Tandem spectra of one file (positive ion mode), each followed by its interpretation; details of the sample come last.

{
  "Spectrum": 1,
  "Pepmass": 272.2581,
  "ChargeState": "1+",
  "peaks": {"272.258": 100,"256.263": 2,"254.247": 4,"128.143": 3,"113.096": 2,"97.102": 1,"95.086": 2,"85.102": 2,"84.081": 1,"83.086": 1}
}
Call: The ion is C16H34NO2+. Likely class: Fatty Acyls. (p = 1.00). RT 4.6 min.
Peaks: m/z 83.086 C6H11+; m/z 84.081 C5H10N+; m/z 85.102 C6H13+; m/z 95.086 C7H11+; m/z 97.102 C7H13+; m/z 113.096 C7H13O+; m/z 128.143 C8H18N+; m/z 254.247 C16H32NO+ (H2O lost); m/z 272.258 C16H34NO2+ (precursor)

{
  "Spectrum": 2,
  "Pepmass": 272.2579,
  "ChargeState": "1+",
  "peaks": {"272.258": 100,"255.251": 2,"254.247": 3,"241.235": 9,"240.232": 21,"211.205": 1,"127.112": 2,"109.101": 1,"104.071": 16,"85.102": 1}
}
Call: The ion is C16H34NO2+. (p = 1.00). RT 4.7 min.
Possible structures for C16H33NO2 [M+H]+ (probability): 2-(Dodecyldimethylammonio)acetate, CCCCCCCCCCCC[N+](C)(C)CC(=O)[O-] (30%); other (70%)
Peaks: m/z 85.102 C6H13+; m/z 104.071 C4H10NO2+; m/z 109.101 C8H13+; m/z 127.112 C8H15O+; m/z 211.205 C14H27O+ (C2H7NO lost); m/z 240.232 C15H30NO+ (CH4O lost); m/z 254.247 C16H32NO+ (H2O lost); m/z 272.258 C16H34NO2+ (precursor)

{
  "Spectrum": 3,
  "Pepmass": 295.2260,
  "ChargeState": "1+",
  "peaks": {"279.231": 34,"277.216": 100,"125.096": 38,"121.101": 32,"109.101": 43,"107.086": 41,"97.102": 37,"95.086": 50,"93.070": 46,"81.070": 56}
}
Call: The ion is C18H31O3+. (p = 1.00). RT 4.9 min.
Peaks: m/z 81.070 C6H9+; m/z 93.070 C7H9+; m/z 95.086 C7H11+; m/z 97.102 C7H13+; m/z 107.086 C8H11+; m/z 109.101 C8H13+; m/z 121.101 C9H13+; m/z 125.096 C8H13O+; m/z 277.216 C18H29O2+ (H2O lost)

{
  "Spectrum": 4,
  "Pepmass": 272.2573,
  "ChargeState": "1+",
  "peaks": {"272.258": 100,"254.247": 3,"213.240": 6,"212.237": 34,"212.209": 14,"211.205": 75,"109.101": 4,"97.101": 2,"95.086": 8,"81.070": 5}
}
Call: The ion is C16H34NO2+. (p = 0.97). RT 4.9 min.
Peaks: m/z 81.070 C6H9+; m/z 95.086 C7H11+; m/z 109.101 C8H13+; m/z 211.205 C14H27O+ (C2H7NO lost); m/z 212.237 C14H30N+ (C2H4O2 lost); m/z 254.247 C16H32NO+ (H2O lost); m/z 272.258 C16H34NO2+ (precursor)

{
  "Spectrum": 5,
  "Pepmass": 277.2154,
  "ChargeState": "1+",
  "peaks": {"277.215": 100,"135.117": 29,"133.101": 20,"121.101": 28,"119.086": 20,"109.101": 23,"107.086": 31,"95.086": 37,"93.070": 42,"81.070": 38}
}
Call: The ion is C18H29O2+. (p = 1.00). RT 4.9 min.
Peaks: m/z 81.070 C6H9+; m/z 93.070 C7H9+; m/z 95.086 C7H11+; m/z 107.086 C8H11+; m/z 109.101 C8H13+; m/z 119.086 C9H11+; m/z 121.101 C9H13+; m/z 135.117 C10H15+; m/z 277.215 C18H29O2+ (precursor)

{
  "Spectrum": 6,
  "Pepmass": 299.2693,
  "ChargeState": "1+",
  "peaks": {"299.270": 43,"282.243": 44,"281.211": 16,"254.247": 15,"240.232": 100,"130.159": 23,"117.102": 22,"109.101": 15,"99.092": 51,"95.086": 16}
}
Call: Tentative composition C17H35N2O2+. (p = 0.81). RT 4.9 min.
Possible structures for C17H34N2O2 [M+H]+ (probability): N-[(2S)-1-amino-3-methyl-1-oxobutan-2-yl]dodecanamide, CCCCCCCCCCCC(=O)NC(C(N)=O)C(C)C (20%); N'-butyltridecanediamide, CCCCNC(=O)CCCCCCCCCCCC(N)=O (3%); other (77%)
Peaks: m/z 95.086 C7H11+; m/z 99.092 C5H11N2+; m/z 109.101 C8H13+; m/z 117.102 C5H13N2O+; m/z 130.159 C8H20N+; m/z 240.232 C15H30NO+ (C2H5NO lost); m/z 254.247 C16H32NO+ (CH3NO lost); m/z 282.243 C17H32NO2+ (NH3 lost); m/z 299.270 C17H35N2O2+ (precursor)

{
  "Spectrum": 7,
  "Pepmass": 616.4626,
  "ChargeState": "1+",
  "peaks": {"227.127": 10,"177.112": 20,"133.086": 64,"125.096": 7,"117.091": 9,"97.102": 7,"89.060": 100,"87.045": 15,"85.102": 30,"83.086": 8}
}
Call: Ion C30H66NO11+, likely [M+NH4]+ of C30H62O11; structure open. Likely class: Organooxygen compounds. (p = 0.94). RT 5.1 min.
Possible structures for C30H62O11 [M+NH4]+ (probability): CCCCCCCCCCOCCOCCOCCOCCOCCOCCOCCOCCOCCOCCO (46%); other (54%)
Peaks: m/z 83.086 C6H11+; m/z 85.102 C6H13+; m/z 87.045 C4H7O2+; m/z 89.060 C4H9O2+; m/z 97.102 C7H13+; m/z 117.091 C6H13O2+; m/z 125.096 C8H13O+; m/z 177.112 C8H17O4+; m/z 227.127 C12H19O4+

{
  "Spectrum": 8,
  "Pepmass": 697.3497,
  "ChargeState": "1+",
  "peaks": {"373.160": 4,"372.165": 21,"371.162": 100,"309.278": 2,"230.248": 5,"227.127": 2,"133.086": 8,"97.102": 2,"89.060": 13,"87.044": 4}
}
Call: Not annotated. RT 5.1 min.

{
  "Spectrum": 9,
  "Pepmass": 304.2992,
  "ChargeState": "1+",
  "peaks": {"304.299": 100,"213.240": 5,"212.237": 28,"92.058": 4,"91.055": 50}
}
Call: Benzododecinium, CCCCCCCCCCCC[N+](C)(C)Cc1ccccc1 or a close isomer (C21H38N, [M]+). Likely class: Benzene and substituted derivatives. (p = 0.97). RT 5.2 min.
Possible structures for C21H38N [M]+ (probability): Benzododecinium, CCCCCCCCCCCC[N+](C)(C)Cc1ccccc1 (97%); other (3%)
Peaks: m/z 91.055 C7H7+; m/z 212.237 C14H30N+ (C7H8 lost); m/z 304.299 C21H38N+ (precursor)

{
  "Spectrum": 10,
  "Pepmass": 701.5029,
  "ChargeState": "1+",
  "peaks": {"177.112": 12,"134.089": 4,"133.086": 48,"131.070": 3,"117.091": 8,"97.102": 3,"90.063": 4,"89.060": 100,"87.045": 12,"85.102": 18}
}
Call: The ion is C35H73O13+. Likely class: Organooxygen compounds. (p = 0.99). RT 5.3 min.
Peaks: m/z 85.102 C6H13+; m/z 87.045 C4H7O2+; m/z 89.060 C4H9O2+; m/z 117.091 C6H13O2+; m/z 177.112 C8H17O4+

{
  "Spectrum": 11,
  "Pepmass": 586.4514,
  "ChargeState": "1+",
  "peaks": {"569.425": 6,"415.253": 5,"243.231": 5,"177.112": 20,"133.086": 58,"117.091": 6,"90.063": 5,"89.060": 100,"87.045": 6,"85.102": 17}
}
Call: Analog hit: Polidocanol | CCCCCCCCCCCCOCCOCCOCCOCCOCCOCCOCCOCCOCCO | [M+NH4]+ | delta -14.0157 | -CH2. So [M+NH4]+ of C29H60O10. Reads as one CH2 fewer (demethylated form or lower homolog). Treat the relationship as a lead only. RT 5.4 min.
Peaks: m/z 85.102 C6H13+; m/z 87.045 C4H7O2+; m/z 89.060 C4H9O2+; m/z 117.091 C6H13O2+; m/z 177.112 C8H17O4+; m/z 243.231 C15H31O2+; m/z 415.253 C18H39O10+; m/z 569.425 C29H61O10+ (NH3 lost)

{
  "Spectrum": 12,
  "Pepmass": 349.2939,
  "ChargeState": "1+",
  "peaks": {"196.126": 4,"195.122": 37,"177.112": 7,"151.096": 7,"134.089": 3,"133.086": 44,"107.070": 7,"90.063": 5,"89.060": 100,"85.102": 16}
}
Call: The ion is C19H41O5+. Likely class: Organooxygen compounds. (p = 1.00). RT 5.4 min.
Peaks: m/z 85.102 C6H13+; m/z 107.070 C4H11O3+; m/z 151.096 C6H15O4+; m/z 195.122 C8H19O5+

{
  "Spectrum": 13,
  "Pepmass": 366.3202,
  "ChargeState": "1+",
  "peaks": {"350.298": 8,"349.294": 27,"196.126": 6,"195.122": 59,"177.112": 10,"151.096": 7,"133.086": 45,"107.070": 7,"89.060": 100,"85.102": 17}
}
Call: Ion C19H44NO5+, likely [M+NH4]+ of C19H40O5; structure open. Likely class: Organooxygen compounds. (p = 0.99). RT 5.4 min.
Possible structures for C19H40O5 [M+NH4]+ (probability): 2-[2-[2-(2-undecoxyethoxy)ethoxy]ethoxy]ethanol, CCCCCCCCCCCOCCOCCOCCOCCO (49%); other (51%)
Peaks: m/z 85.102 C6H13+; m/z 107.070 C4H11O3+; m/z 151.096 C6H15O4+; m/z 195.122 C8H19O5+; m/z 349.294 C19H41O5+ (NH3 lost)

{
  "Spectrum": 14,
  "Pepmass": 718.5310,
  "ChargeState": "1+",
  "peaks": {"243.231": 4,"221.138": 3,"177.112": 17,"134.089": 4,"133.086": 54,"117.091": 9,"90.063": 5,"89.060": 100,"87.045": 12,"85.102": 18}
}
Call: Ion C35H76NO13+, likely [M+NH4]+ of C35H72O13; structure open. Likely class: Organooxygen compounds. (p = 0.97). RT 5.4 min.
Possible structures for C35H72O13 [M+NH4]+ (probability): CCCCCCCCCCCOCCOCCOCCOCCOCCOCCOCCOCCOCCOCCOCCOCCO (48%); other (52%)
Peaks: m/z 85.102 C6H13+; m/z 87.045 C4H7O2+; m/z 89.060 C4H9O2+; m/z 117.091 C6H13O2+; m/z 177.112 C8H17O4+; m/z 243.231 C15H31O2+

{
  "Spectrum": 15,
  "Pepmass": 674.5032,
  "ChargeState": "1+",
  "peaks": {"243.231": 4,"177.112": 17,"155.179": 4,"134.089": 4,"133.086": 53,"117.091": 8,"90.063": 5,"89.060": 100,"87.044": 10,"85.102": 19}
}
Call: Ion C33H72NO12+, likely [M+NH4]+ of C33H68O12; structure open. Likely class: Organooxygen compounds. (p = 0.99). RT 5.4 min.
Possible structures for C33H68O12 [M+NH4]+ (probability): CCCCCCCCCCCOCCOCCOCCOCCOCCOCCOCCOCCOCCOCCOCCO (55%); other (45%)
Peaks: m/z 85.102 C6H13+; m/z 87.044 C4H7O2+; m/z 89.060 C4H9O2+; m/z 117.091 C6H13O2+; m/z 177.112 C8H17O4+; m/z 243.231 C15H31O2+

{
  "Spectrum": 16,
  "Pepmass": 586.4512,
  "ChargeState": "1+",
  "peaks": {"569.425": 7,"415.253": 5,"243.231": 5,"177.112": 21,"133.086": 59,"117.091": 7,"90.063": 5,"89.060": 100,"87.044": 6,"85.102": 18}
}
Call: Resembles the [M+NH4]+ spectrum of Polidocanol (CCCCCCCCCCCCOCCOCCOCCOCCOCCOCCOCCOCCOCCO, m/z 600.4681); the precursor differs by -CH2. Ion C29H64NO10+, neutral C29H60O10. Probably one CH2 fewer (demethylated form or lower homolog); the site is not known. The formula is firmer than the structure. RT 5.5 min.
Peaks: m/z 85.102 C6H13+; m/z 87.044 C4H7O2+; m/z 89.060 C4H9O2+; m/z 117.091 C6H13O2+; m/z 177.112 C8H17O4+; m/z 243.231 C15H31O2+; m/z 415.253 C18H39O10+; m/z 569.425 C29H61O10+ (NH3 lost)

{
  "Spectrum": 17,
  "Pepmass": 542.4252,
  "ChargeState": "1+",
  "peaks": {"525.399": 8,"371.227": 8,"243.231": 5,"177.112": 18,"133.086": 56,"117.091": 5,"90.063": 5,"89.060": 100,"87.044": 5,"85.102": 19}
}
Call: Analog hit: Polidocanol | CCCCCCCCCCCCOCCOCCOCCOCCOCCOCCOCCOCCOCCO | [M+NH4]+ | delta -58.0419 | -C3H6O. Likely C27H56O9, observed as [M+NH4]+. The link is tentative. RT 5.5 min.
Peaks: m/z 85.102 C6H13+; m/z 87.044 C4H7O2+; m/z 89.060 C4H9O2+; m/z 117.091 C6H13O2+; m/z 177.112 C8H17O4+; m/z 243.231 C15H31O2+; m/z 371.227 C16H35O9+; m/z 525.399 C27H57O9+ (NH3 lost)

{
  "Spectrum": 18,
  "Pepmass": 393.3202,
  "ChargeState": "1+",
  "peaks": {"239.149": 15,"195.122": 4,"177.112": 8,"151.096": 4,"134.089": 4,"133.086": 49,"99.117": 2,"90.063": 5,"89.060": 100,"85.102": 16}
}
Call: The ion is C21H45O6+. Likely class: Organooxygen compounds. (p = 0.99). RT 5.5 min.
Peaks: m/z 85.102 C6H13+; m/z 239.149 C10H23O6+

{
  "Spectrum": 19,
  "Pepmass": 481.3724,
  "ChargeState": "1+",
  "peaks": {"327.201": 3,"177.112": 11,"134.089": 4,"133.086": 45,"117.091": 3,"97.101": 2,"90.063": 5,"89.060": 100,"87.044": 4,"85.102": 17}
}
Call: The ion is C25H53O8+. Likely class: Organooxygen compounds. (p = 0.98). RT 5.5 min.
Peaks: m/z 85.102 C6H13+; m/z 87.044 C4H7O2+; m/z 89.060 C4H9O2+; m/z 177.112 C8H17O4+

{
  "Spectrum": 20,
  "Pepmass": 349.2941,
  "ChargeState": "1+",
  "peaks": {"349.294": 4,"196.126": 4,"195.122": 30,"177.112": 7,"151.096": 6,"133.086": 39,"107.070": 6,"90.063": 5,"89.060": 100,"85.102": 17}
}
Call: The ion is C19H41O5+. Likely class: Organooxygen compounds. (p = 1.00). RT 5.5 min.
Peaks: m/z 85.102 C6H13+; m/z 107.070 C4H11O3+; m/z 151.096 C6H15O4+; m/z 195.122 C8H19O5+; m/z 349.294 C19H41O5+ (precursor)

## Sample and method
Source given for the study: environmental samples
MS platform: Q Exactive
Study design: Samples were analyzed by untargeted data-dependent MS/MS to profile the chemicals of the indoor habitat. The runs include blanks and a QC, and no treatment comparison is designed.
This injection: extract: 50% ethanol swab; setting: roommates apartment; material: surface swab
Dataset: MS Human Habitat Group 4
Tags: Room, floor, furniture, environment
Accession: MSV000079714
